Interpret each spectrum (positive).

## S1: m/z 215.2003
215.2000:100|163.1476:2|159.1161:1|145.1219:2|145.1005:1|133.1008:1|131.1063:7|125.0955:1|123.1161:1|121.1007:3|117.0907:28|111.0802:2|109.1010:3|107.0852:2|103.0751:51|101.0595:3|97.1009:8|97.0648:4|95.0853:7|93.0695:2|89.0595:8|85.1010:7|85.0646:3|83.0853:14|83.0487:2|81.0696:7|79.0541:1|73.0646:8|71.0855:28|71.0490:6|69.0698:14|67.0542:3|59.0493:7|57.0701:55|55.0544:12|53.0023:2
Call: Likely formula C13H26O2 ([M+H]+, ion C13H27O2+). Eluted at 11.7 min.
Peaks:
- 215.2000: C13H27O2+ (precursor)
- 145.1219: C8H17O2+ loss of C5H10
- 131.1063: C7H15O2+ loss of C6H12
- 117.0907: C6H13O2+ loss of C7H14
- 109.1010: C8H13+ loss of C5H14O2
- 107.0852: C8H11+ loss of C5H16O2
- 103.0751: C5H11O2+ loss of C8H16
- 101.0595: C5H9O2+ loss of C8H18
- 97.1009: C7H13+ loss of C6H14O2
- 97.0648: C6H9O+ loss of C7H18O
- 95.0853: C7H11+ loss of C6H16O2
- 85.1010: C6H13+ loss of C7H14O2
- 85.0646: C5H9O+ loss of C8H18O
- 83.0853: C6H11+ loss of C7H16O2
- 81.0696: C6H9+ loss of C7H18O2
- 73.0646: C4H9O+ loss of C9H18O
- 71.0855: C5H11+ loss of C8H16O2
- 71.0490: C4H7O+ loss of C9H20O
- 69.0698: C5H9+ loss of C8H18O2
- 67.0542: C5H7+ loss of C8H20O2
- 59.0493: C3H7O+ loss of C10H20O
- 57.0701: C4H9+ loss of C9H18O2
- 55.0544: C4H7+ loss of C9H20O2
Possible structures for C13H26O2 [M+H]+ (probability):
- Methyl laurate, CCCCCCCCCCCC(=O)OC: 0.36
- something else: 0.64

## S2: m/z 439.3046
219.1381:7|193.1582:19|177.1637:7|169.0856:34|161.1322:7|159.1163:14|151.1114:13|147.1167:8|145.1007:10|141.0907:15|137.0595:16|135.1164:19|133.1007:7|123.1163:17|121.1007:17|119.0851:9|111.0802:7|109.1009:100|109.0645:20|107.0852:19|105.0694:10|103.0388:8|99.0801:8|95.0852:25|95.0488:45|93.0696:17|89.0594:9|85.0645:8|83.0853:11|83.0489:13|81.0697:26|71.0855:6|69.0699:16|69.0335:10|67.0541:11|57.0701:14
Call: The ion is C25H43O6+. Eluted at 11.0 min.
Peaks:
- 219.1381: C14H19O2+
- 193.1582: C13H21O+
- 177.1637: C13H21+
- 169.0856: C9H13O3+
- 161.1322: C12H17+
- 159.1163: C12H15+
- 151.1114: C10H15O+
- 147.1167: C11H15+
- 145.1007: C11H13+
- 141.0907: C8H13O2+
- 137.0595: C8H9O2+
- 135.1164: C10H15+
- 133.1007: C10H13+
- 123.1163: C9H15+
- 121.1007: C9H13+
- 119.0851: C9H11+
- 111.0802: C7H11O+
- 109.1009: C8H13+
- 109.0645: C7H9O+
- 107.0852: C8H11+
- 105.0694: C8H9+
- 103.0388: C4H7O3+
- 99.0801: C6H11O+
- 95.0852: C7H11+
- 95.0488: C6H7O+
- 93.0696: C7H9+
- 85.0645: C5H9O+
- 83.0853: C6H11+
- 83.0489: C5H7O+
- 81.0697: C6H9+
- 71.0855: C5H11+
- 69.0699: C5H9+
- 69.0335: C4H5O+
- 67.0541: C5H7+
- 57.0701: C4H9+

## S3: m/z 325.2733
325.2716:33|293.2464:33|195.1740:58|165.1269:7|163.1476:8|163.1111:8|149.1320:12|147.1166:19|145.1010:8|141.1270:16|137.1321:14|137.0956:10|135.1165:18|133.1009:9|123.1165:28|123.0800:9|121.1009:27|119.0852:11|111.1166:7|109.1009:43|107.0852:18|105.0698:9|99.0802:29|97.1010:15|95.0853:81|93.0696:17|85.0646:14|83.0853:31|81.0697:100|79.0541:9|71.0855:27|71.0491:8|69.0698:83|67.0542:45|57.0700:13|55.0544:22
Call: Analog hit: FA 20:3;O2 | [M+H]+ | delta -13.9793 | +H2 -O. (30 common, 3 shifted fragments) That gives C20H36O3 ([M+H]+). Reads as a carbonyl reduced to CH2. The scaffold is a hypothesis. Eluted at 11.8 min.
Peaks:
- 325.2716: C20H37O3+ (precursor)
- 165.1269: C11H17O+ loss of C9H20O2
- 149.1320: C11H17+ loss of C9H20O3
- 147.1166: C11H15+ loss of C9H22O3
- 145.1010: C11H13+ loss of C9H24O3
- 137.1321: C10H17+ loss of C10H20O3
- 137.0956: C9H13O+ loss of C11H24O2
- 135.1165: C10H15+ loss of C10H22O3
- 133.1009: C10H13+ loss of C10H24O3
- 123.1165: C9H15+
- 123.0800: C8H11O+
- 121.1009: C9H13+
- 119.0852: C9H11+
- 111.1166: C8H15+
- 109.1009: C8H13+
- 107.0852: C8H11+
- 105.0698: C8H9+
- 97.1010: C7H13+
- 95.0853: C7H11+
- 93.0696: C7H9+
- 83.0853: C6H11+
- 81.0697: C6H9+
- 79.0541: C6H7+
- 71.0855: C5H11+
- 71.0491: C4H7O+
- 69.0698: C5H9+
- 67.0542: C5H7+
- 57.0700: C4H9+
- 55.0544: C4H7+

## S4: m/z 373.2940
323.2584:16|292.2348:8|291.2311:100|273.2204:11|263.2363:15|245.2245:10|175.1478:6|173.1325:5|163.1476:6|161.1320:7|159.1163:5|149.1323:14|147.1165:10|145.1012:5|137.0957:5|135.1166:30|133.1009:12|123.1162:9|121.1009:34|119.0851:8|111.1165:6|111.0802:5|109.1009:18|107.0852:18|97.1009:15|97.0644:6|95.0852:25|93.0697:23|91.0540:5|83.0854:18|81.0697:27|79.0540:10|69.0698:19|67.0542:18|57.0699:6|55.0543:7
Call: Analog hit: Nephromopsic acid | CCCCCCCCCCCCCC1OC(=O)C(C)C1C(=O)O | [M+CH3OH+H]+ | delta +14.0157 | +CH2. (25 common, 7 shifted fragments) Ion C21H41O5+, neutral C20H36O4. Treat the relationship as a lead only. Eluted at 11.4 min.
Peaks:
- 323.2584: C20H35O3+ loss of CH6O2
- 291.2311: C19H31O2+ loss of C2H10O3
- 273.2204: C19H29O+ loss of C2H12O4
- 263.2363: C18H31O+ loss of C3H10O4
- 175.1478: C13H19+ loss of C8H22O5
- 163.1476: C12H19+
- 161.1320: C12H17+
- 149.1323: C11H17+
- 147.1165: C11H15+
- 137.0957: C9H13O+
- 135.1166: C10H15+
- 133.1009: C10H13+
- 123.1162: C9H15+
- 121.1009: C9H13+
- 119.0851: C9H11+
- 111.1165: C8H15+
- 109.1009: C8H13+
- 107.0852: C8H11+
- 97.1009: C7H13+
- 95.0852: C7H11+
- 93.0697: C7H9+
- 91.0540: C7H7+
- 83.0854: C6H11+
- 81.0697: C6H9+
- 79.0540: C6H7+
- 69.0698: C5H9+
- 67.0542: C5H7+
- 57.0699: C4H9+
- 55.0543: C4H7+

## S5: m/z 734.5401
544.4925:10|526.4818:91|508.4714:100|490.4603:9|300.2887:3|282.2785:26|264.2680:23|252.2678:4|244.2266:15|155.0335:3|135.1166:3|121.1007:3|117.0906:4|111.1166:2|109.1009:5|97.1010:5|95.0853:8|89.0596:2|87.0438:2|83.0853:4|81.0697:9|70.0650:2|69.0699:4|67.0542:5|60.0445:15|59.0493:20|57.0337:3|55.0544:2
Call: Level 4: C39H75NO11 | [M+H]+. Eluted at 11.4 min.
Peaks:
- 544.4925: C32H66NO5+ loss of C7H10O6
- 526.4818: C32H64NO4+
- 508.4714: C32H62NO3+
- 490.4603: C32H60NO2+
- 282.2785: C18H36NO+
- 264.2680: C18H34N+
- 244.2266: C14H30NO2+
- 117.0906: C6H13O2+
- 109.1009: C8H13+
- 97.1010: C7H13+
- 95.0853: C7H11+
- 81.0697: C6H9+
- 69.0699: C5H9+
- 67.0542: C5H7+
- 60.0445: C2H6NO+
- 59.0493: C3H7O+

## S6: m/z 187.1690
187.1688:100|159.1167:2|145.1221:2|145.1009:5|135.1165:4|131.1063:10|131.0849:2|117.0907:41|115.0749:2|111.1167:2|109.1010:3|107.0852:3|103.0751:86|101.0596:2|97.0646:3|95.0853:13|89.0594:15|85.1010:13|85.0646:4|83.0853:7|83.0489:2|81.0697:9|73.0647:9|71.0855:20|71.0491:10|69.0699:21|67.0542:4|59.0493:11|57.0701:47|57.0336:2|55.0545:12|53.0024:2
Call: Likely formula C11H22O2 ([M+H]+, ion C11H23O2+). Eluted at 11.0 min.
Peaks:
- 187.1688: C11H23O2+ (precursor)
- 135.1165: C10H15+ loss of CH8O2
- 131.1063: C7H15O2+ loss of C4H8
- 117.0907: C6H13O2+ loss of C5H10
- 103.0751: C5H11O2+ loss of C6H12
- 95.0853: C7H11+ loss of C4H12O2
- 85.1010: C6H13+ loss of C5H10O2
- 85.0646: C5H9O+ loss of C6H14O
- 83.0853: C6H11+ loss of C5H12O2
- 81.0697: C6H9+ loss of C5H14O2
- 73.0647: C4H9O+ loss of C7H14O
- 71.0855: C5H11+ loss of C6H12O2
- 71.0491: C4H7O+ loss of C7H16O
- 69.0699: C5H9+ loss of C6H14O2
- 67.0542: C5H7+ loss of C6H16O2
- 59.0493: C3H7O+ loss of C8H16O
- 57.0701: C4H9+ loss of C7H14O2
- 55.0545: C4H7+ loss of C7H16O2
Possible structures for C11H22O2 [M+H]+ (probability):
- Methyl decanoate, CCCCCCCCCC(=O)OC: 0.16
- Undecanoic acid, CCCCCCCCCCC(=O)O: 0.10
- something else: 0.74

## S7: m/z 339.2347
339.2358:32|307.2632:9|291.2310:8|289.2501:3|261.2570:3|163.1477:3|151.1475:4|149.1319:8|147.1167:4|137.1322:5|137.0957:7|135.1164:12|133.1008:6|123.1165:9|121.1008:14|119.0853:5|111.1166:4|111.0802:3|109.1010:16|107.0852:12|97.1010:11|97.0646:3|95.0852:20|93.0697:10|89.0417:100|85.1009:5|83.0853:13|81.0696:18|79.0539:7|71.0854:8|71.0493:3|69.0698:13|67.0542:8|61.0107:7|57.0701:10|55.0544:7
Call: Precursor ion composition C20H35O2S+; no structure assigned. Eluted at 11.8 min.
Peaks:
- 339.2358: C20H35O2S+ (precursor)
- 307.2632: C20H35O2+ loss of S
- 291.2310: C19H31O2+ loss of CH4S
- 151.1475: C11H19+ loss of C9H16O2S
- 149.1319: C11H17+ loss of C9H18O2S
- 137.1322: C10H17+
- 137.0957: C9H13O+
- 135.1164: C10H15+
- 133.1008: C10H13+
- 123.1165: C9H15+
- 121.1008: C9H13+
- 119.0853: C9H11+
- 109.1010: C8H13+
- 107.0852: C8H11+
- 97.1010: C7H13+
- 95.0852: C7H11+
- 93.0697: C7H9+
- 89.0417: C4H9S+
- 85.1009: C6H13+
- 83.0853: C6H11+
- 81.0696: C6H9+
- 79.0539: C6H7+
- 71.0854: C5H11+
- 69.0698: C5H9+
- 67.0542: C5H7+
- 61.0107: C2H5S+
- 57.0701: C4H9+
- 55.0544: C4H7+

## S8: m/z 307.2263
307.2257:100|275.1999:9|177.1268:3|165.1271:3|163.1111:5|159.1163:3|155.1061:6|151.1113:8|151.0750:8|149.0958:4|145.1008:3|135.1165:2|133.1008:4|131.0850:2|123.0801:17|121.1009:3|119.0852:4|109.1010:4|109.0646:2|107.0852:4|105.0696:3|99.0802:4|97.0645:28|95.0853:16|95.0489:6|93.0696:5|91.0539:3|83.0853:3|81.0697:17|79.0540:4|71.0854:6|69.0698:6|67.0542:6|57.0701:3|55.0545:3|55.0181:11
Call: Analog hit: FA 18:3;O2 | [M+H-H2O]+ | delta +14.0157 | +CH2. 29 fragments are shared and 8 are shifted. That gives C19H31O3+. The scaffold is a hypothesis. Eluted at 11.7 min.
Peaks:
- 307.2257: C19H31O3+ (precursor)
- 275.1999: C18H27O2+ loss of CH4O
- 177.1268: C12H17O+ loss of C7H14O2
- 165.1271: C11H17O+ loss of C8H14O2
- 163.1111: C11H15O+ loss of C8H16O2
- 159.1163: C12H15+ loss of C7H16O3
- 151.1113: C10H15O+ loss of C9H16O2
- 149.0958: C10H13O+ loss of C9H18O2
- 145.1008: C11H13+ loss of C8H18O3
- 135.1165: C10H15+ loss of C9H16O3
- 133.1008: C10H13+ loss of C9H18O3
- 131.0850: C10H11+ loss of C9H20O3
- 123.0801: C8H11O+ loss of C11H20O2
- 121.1009: C9H13+ loss of C10H18O3
- 119.0852: C9H11+ loss of C10H20O3
- 109.1010: C8H13+ loss of C11H18O3
- 109.0646: C7H9O+ loss of C12H22O2
- 107.0852: C8H11+
- 105.0696: C8H9+
- 99.0802: C6H11O+
- 97.0645: C6H9O+
- 95.0853: C7H11+
- 95.0489: C6H7O+
- 93.0696: C7H9+
- 91.0539: C7H7+
- 83.0853: C6H11+
- 81.0697: C6H9+
- 79.0540: C6H7+
- 71.0854: C5H11+
- 69.0698: C5H9+
- 67.0542: C5H7+
- 55.0545: C4H7+
- 55.0181: C3H3O+

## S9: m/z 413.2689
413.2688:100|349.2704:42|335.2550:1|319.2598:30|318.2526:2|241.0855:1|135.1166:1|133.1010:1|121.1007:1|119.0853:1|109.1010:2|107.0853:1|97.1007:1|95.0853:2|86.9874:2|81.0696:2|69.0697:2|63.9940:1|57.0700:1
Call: No annotation. Eluted at 11.1 min.

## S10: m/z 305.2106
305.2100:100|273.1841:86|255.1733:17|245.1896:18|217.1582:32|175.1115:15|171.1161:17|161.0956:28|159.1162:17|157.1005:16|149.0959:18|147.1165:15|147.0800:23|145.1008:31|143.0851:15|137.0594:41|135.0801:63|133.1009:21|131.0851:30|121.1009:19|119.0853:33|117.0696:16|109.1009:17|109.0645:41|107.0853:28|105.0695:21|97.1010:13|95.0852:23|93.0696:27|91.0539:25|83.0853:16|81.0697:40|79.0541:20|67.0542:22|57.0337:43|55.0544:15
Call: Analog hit: FA 18:3;O2 | [M+H-H2O]+ | delta +12.0000 | +C. 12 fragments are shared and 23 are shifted. Ion formula C19H29O3+. The formula is firmer than the structure. Eluted at 10.6 min.
Peaks:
- 305.2100: C19H29O3+ (precursor)
- 175.1115: C12H15O+ loss of C7H14O2
- 171.1161: C13H15+ loss of C6H14O3
- 161.0956: C11H13O+ loss of C8H16O2
- 159.1162: C12H15+ loss of C7H14O3
- 157.1005: C12H13+ loss of C7H16O3
- 149.0959: C10H13O+ loss of C9H16O2
- 147.1165: C11H15+ loss of C8H14O3
- 147.0800: C10H11O+ loss of C9H18O2
- 145.1008: C11H13+ loss of C8H16O3
- 143.0851: C11H11+ loss of C8H18O3
- 135.0801: C9H11O+ loss of C10H18O2
- 133.1009: C10H13+ loss of C9H16O3
- 131.0851: C10H11+ loss of C9H18O3
- 121.1009: C9H13+ loss of C10H16O3
- 119.0853: C9H11+ loss of C10H18O3
- 117.0696: C9H9+ loss of C10H20O3
- 109.1009: C8H13+ loss of C11H16O3
- 109.0645: C7H9O+ loss of C12H20O2
- 107.0853: C8H11+ loss of C11H18O3
- 105.0695: C8H9+
- 97.1010: C7H13+
- 95.0852: C7H11+
- 93.0696: C7H9+
- 91.0539: C7H7+
- 83.0853: C6H11+
- 81.0697: C6H9+
- 79.0541: C6H7+
- 67.0542: C5H7+
- 57.0337: C3H5O+
- 55.0544: C4H7+

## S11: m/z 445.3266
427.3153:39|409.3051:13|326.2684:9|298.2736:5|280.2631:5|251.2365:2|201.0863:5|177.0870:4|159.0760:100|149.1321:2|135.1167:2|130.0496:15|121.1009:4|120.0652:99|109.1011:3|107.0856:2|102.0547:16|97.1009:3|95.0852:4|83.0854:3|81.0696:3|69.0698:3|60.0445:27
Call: Likely formula C23H44N2O6 ([M+H]+, ion C23H45N2O6+). Eluted at 10.5 min.
Peaks:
- 427.3153: C23H43N2O5+ loss of H2O
- 409.3051: C23H41N2O4+ loss of 2 H2O
- 326.2684: C19H36NO3+ loss of C4H9NO3
- 298.2736: C18H36NO2+ loss of C5H9NO4
- 280.2631: C18H34NO+ loss of C5H11NO5
- 201.0863: C8H13N2O4+
- 159.0760: C6H11N2O3+
- 130.0496: C5H8NO3+
- 120.0652: C4H10NO3+
- 102.0547: C4H8NO2+
- 60.0445: C2H6NO+

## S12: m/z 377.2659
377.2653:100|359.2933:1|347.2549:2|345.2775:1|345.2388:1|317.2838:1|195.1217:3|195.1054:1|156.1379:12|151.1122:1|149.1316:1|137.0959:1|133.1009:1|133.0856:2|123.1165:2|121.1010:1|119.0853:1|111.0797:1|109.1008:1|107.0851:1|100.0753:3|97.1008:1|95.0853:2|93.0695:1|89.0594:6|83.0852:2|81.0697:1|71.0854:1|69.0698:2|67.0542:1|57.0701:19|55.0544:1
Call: The ion is C21H38NaO4+. Another ion of the same compound would help confirm this. Eluted at 11.6 min.
Peaks:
- 377.2653: C21H38NaO4+ (precursor)
- 347.2549: C20H36NaO3+ loss of CH2O
- 149.1316: C11H17+
- 137.0959: C9H13O+
- 133.1009: C10H13+
- 123.1165: C9H15+
- 119.0853: C9H11+
- 109.1008: C8H13+
- 107.0851: C8H11+
- 97.1008: C7H13+
- 95.0853: C7H11+
- 83.0852: C6H11+
- 81.0697: C6H9+
- 71.0854: C5H11+
- 69.0698: C5H9+
- 67.0542: C5H7+
- 57.0701: C4H9+

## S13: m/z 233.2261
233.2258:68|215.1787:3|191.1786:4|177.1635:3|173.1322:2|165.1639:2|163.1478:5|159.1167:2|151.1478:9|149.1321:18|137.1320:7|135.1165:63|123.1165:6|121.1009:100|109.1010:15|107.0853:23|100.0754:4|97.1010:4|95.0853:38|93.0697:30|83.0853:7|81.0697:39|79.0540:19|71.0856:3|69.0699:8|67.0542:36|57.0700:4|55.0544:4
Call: The ion is C17H29+. Eluted at 11.6 min.
Peaks:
- 233.2258: C17H29+ (precursor)
- 163.1478: C12H19+ loss of C5H10
- 151.1478: C11H19+ loss of C6H10
- 149.1321: C11H17+ loss of C6H12
- 137.1320: C10H17+ loss of C7H12
- 135.1165: C10H15+ loss of C7H14
- 123.1165: C9H15+ loss of C8H14
- 121.1009: C9H13+ loss of C8H16
- 109.1010: C8H13+ loss of C9H16
- 107.0853: C8H11+ loss of C9H18
- 95.0853: C7H11+ loss of C10H18
- 93.0697: C7H9+ loss of C10H20
- 83.0853: C6H11+ loss of C11H18
- 81.0697: C6H9+ loss of C11H20
- 79.0540: C6H7+ loss of C11H22
- 69.0699: C5H9+ loss of C12H20
- 67.0542: C5H7+ loss of C12H22
- 57.0700: C4H9+ loss of C13H20

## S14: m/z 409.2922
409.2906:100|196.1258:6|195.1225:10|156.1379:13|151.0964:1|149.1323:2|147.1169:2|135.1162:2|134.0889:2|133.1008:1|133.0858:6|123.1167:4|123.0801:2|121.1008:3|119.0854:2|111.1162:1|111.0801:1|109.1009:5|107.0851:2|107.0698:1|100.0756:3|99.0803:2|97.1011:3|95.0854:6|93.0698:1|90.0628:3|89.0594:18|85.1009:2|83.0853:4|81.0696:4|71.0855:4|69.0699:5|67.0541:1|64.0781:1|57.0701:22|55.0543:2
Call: The ion is C22H42NaO5+. Eluted at 11.7 min.
Peaks:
- 409.2906: C22H42NaO5+ (precursor)
- 195.1225: C8H19O5+
- 151.0964: C6H15O4+
- 149.1323: C11H17+
- 147.1169: C11H15+
- 135.1162: C10H15+
- 133.1008: C10H13+
- 123.1167: C9H15+
- 123.0801: C8H11O+
- 121.1008: C9H13+
- 119.0854: C9H11+
- 111.1162: C8H15+
- 111.0801: C7H11O+
- 109.1009: C8H13+
- 107.0851: C8H11+
- 107.0698: C4H11O3+
- 99.0803: C6H11O+
- 97.1011: C7H13+
- 95.0854: C7H11+
- 93.0698: C7H9+
- 85.1009: C6H13+
- 83.0853: C6H11+
- 81.0696: C6H9+
- 71.0855: C5H11+
- 69.0699: C5H9+
- 67.0541: C5H7+
- 57.0701: C4H9+
- 55.0543: C4H7+

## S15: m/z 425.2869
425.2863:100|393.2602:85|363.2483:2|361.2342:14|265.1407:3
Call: Likely formula C22H42O6 ([M+Na]+, ion C22H42NaO6+). Eluted at 11.7 min.
Peaks:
- 425.2863: C22H42NaO6+ (precursor)
- 393.2602: C21H38NaO5+ loss of CH4O

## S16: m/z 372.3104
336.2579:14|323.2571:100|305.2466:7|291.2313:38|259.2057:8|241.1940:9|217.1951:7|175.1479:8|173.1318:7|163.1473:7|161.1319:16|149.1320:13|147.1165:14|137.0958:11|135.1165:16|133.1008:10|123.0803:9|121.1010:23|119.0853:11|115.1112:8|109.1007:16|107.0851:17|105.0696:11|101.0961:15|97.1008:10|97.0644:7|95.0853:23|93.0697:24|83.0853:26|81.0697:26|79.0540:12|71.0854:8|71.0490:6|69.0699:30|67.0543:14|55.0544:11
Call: Best ion formula, uncertain: C21H42NO4+. Eluted at 11.6 min.
Peaks:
- 323.2571: C20H35O3+ loss of CH7NO
- 305.2466: C20H33O2+ loss of CH9NO2
- 291.2313: C19H31O2+ loss of C2H11NO2
- 259.2057: C18H27O+ loss of C3H15NO3
- 241.1940: C18H25+ loss of C3H17NO4
- 175.1479: C13H19+ loss of C8H23NO4
- 173.1318: C13H17+ loss of C8H25NO4
- 163.1473: C12H19+
- 161.1319: C12H17+
- 149.1320: C11H17+
- 147.1165: C11H15+
- 137.0958: C9H13O+
- 135.1165: C10H15+
- 133.1008: C10H13+
- 123.0803: C8H11O+
- 121.1010: C9H13+
- 119.0853: C9H11+
- 115.1112: C7H15O+
- 109.1007: C8H13+
- 107.0851: C8H11+
- 105.0696: C8H9+
- 101.0961: C6H13O+
- 97.1008: C7H13+
- 97.0644: C6H9O+
- 95.0853: C7H11+
- 93.0697: C7H9+
- 83.0853: C6H11+
- 81.0697: C6H9+
- 79.0540: C6H7+
- 71.0854: C5H11+
- 71.0490: C4H7O+
- 69.0699: C5H9+
- 67.0543: C5H7+
- 55.0544: C4H7+

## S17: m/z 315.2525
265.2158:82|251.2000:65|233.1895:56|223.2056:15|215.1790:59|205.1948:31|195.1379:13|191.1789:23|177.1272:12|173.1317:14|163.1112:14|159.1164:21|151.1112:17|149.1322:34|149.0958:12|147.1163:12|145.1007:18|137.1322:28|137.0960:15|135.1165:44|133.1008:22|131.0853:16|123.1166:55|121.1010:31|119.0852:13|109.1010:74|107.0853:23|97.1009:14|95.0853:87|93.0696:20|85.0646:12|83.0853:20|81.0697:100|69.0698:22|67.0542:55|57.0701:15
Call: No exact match. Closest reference: FA 18:1 ([M+H]+ 283.2632), shifted by +31.9898 (+O2). (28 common, 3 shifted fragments) Ion C18H35O4+, neutral C18H34O4. The link is tentative. Eluted at 11.5 min.
Peaks:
- 265.2158: C17H29O2+ loss of CH6O2
- 251.2000: C16H27O2+ loss of C2H8O2
- 149.1322: C11H17+ loss of C7H18O4
- 149.0958: C10H13O+ loss of C8H22O3
- 147.1163: C11H15+ loss of C7H20O4
- 137.1322: C10H17+ loss of C8H18O4
- 135.1165: C10H15+ loss of C8H20O4
- 133.1008: C10H13+ loss of C8H22O4
- 123.1166: C9H15+ loss of C9H20O4
- 121.1010: C9H13+ loss of C9H22O4
- 119.0852: C9H11+ loss of C9H24O4
- 109.1010: C8H13+
- 107.0853: C8H11+
- 97.1009: C7H13+
- 95.0853: C7H11+
- 93.0696: C7H9+
- 85.0646: C5H9O+
- 83.0853: C6H11+
- 81.0697: C6H9+
- 69.0698: C5H9+
- 67.0542: C5H7+
- 57.0701: C4H9+

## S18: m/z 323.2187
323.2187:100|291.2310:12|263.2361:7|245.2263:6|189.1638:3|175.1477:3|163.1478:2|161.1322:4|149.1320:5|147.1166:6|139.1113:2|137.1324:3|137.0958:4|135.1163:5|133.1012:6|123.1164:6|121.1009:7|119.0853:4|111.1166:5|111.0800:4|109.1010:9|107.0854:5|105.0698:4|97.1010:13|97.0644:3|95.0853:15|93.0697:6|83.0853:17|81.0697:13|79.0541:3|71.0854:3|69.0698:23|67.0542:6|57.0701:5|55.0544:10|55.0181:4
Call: Likely formula C17H32O4 ([M+Na]+, ion C17H32NaO4+). Eluted at 11.3 min.
Peaks:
- 323.2187: C17H32NaO4+ (precursor)
- 189.1638: C14H21+ loss of C3H11NaO4
- 175.1477: C13H19+ loss of C4H13NaO4
- 163.1478: C12H19+ loss of C5H13NaO4
- 161.1322: C12H17+ loss of C5H15NaO4
- 149.1320: C11H17+ loss of C6H15NaO4
- 147.1166: C11H15+ loss of C6H17NaO4
- 139.1113: C9H15O+ loss of C8H17NaO3
- 137.1324: C10H17+ loss of C7H15NaO4
- 137.0958: C9H13O+ loss of C8H19NaO3
- 135.1163: C10H15+ loss of C7H17NaO4
- 133.1012: C10H13+ loss of C7H19NaO4
- 123.1164: C9H15+
- 121.1009: C9H13+
- 119.0853: C9H11+
- 111.1166: C8H15+
- 111.0800: C7H11O+
- 109.1010: C8H13+
- 107.0854: C8H11+
- 105.0698: C8H9+
- 97.1010: C7H13+
- 97.0644: C6H9O+
- 95.0853: C7H11+
- 93.0697: C7H9+
- 83.0853: C6H11+
- 81.0697: C6H9+
- 79.0541: C6H7+
- 71.0854: C5H11+
- 69.0698: C5H9+
- 67.0542: C5H7+
- 57.0701: C4H9+
- 55.0544: C4H7+
- 55.0181: C3H3O+

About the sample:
Source given for the study: environmental samples
Extract: PPL solid-phase extraction
Method: laboratory 16
Material: algae extract 45% in marine DOM
Dataset: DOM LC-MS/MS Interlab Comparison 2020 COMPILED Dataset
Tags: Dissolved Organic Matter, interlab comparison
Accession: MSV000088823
